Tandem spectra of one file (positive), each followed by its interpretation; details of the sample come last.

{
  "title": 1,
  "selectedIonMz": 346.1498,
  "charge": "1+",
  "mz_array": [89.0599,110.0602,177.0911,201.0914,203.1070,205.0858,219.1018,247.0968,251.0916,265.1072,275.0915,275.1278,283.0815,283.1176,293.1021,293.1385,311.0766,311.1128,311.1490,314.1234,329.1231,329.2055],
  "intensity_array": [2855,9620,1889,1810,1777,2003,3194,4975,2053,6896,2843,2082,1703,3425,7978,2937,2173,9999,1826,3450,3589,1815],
  "ion": ["C4H9O2+","","C11H13O2+ loss of C4H11NO6","C13H13O2+ loss of C2H11NO6","C13H15O2+ loss of C2H9NO6","C12H13O3+ loss of C3H11NO5","C13H15O3+ loss of C2H9NO5","C14H15O4+ loss of CH9NO4","C13H15O5+ loss of C2H9NO3","C14H17O5+ loss of CH7NO3","C15H15O5+ loss of H9NO3","","C13H15O7+ loss of C2H9NO","C14H19O6+ loss of CH5NO2","C15H17O6+ loss of 2 H2O + NH3","","","C15H19O7+ loss of H2O + NH3","","C14H20NO7+ loss of CH4O","C15H21O8+ loss of NH3",""]
}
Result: Ion formula C15H24NO8+; adduct and structure open. Estimated probability 1.00. Retention time: 3.1 min.

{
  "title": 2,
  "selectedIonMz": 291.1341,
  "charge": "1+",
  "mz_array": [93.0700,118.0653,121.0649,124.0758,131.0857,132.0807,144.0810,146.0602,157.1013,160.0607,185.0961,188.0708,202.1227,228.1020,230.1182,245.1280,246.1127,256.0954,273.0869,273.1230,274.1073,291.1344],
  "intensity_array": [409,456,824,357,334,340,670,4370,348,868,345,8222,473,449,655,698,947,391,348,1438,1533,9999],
  "ion": ["","C8H8N+ loss of C7H11NO4","","","","C9H10N+ loss of C6H9NO4","C10H10N+ loss of C5H9NO4","C9H8NO+ loss of C6H11NO3","","C6H10NO4+ loss of C9H9N","","C11H10NO2+ loss of C4H9NO2","","C14H14NO2+ loss of CH5NO2","","C14H17N2O2+ loss of CH2O2","","","","","C15H16NO4+ loss of NH3","precursor"]
}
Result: Level 3: C15H18N2O4 | [M+H]+ | CCC(NC(Cc1c[nH]c2ccccc12)C(=O)O)C(=O)O or isomer. Retention time: 3.3 min.

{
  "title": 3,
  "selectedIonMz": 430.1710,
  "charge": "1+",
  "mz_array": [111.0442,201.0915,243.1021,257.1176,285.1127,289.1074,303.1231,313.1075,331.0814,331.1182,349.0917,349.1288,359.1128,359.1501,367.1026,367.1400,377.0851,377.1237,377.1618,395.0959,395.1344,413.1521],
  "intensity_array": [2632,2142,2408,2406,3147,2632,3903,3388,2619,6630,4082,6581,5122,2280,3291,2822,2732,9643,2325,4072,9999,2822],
  "ion": ["C6H7O2+","C13H13O2+","","C16H17O3+ loss of C3H11NO7","C17H17O4+ loss of C2H11NO6","C16H17O5+ loss of C3H11NO5","C17H19O5+ loss of C2H9NO5","C18H17O5+ loss of CH11NO5","C17H15O7+ loss of C2H13NO3","C18H19O6+ loss of CH9NO4","C17H17O8+ loss of C2H11NO2","C18H21O7+ loss of CH7NO3","C19H19O7+ loss of H9NO3","","C17H19O9+ loss of C2H9NO","C18H23O8+ loss of CH5NO2","","C19H21O8+ loss of 2 H2O + NH3","","","C19H23O9+ loss of H2O + NH3",""]
}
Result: Ion C19H28NO10+, likely [M+NH4]+ of C19H24O10; structure open. Estimated probability 0.99. Retention time: 3.2 min.

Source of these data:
Source given for the study: environmental samples
Mass spectrometer: Q Exactive
Study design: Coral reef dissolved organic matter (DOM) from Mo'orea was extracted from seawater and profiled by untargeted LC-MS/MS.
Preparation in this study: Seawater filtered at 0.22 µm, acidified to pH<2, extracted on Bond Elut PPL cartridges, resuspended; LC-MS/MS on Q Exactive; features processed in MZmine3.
Setting: coral reef, Mo'orea
Method: Q Exactive LC-MS/MS, PPL extract
Material: seawater DOM (PPL extract)
Data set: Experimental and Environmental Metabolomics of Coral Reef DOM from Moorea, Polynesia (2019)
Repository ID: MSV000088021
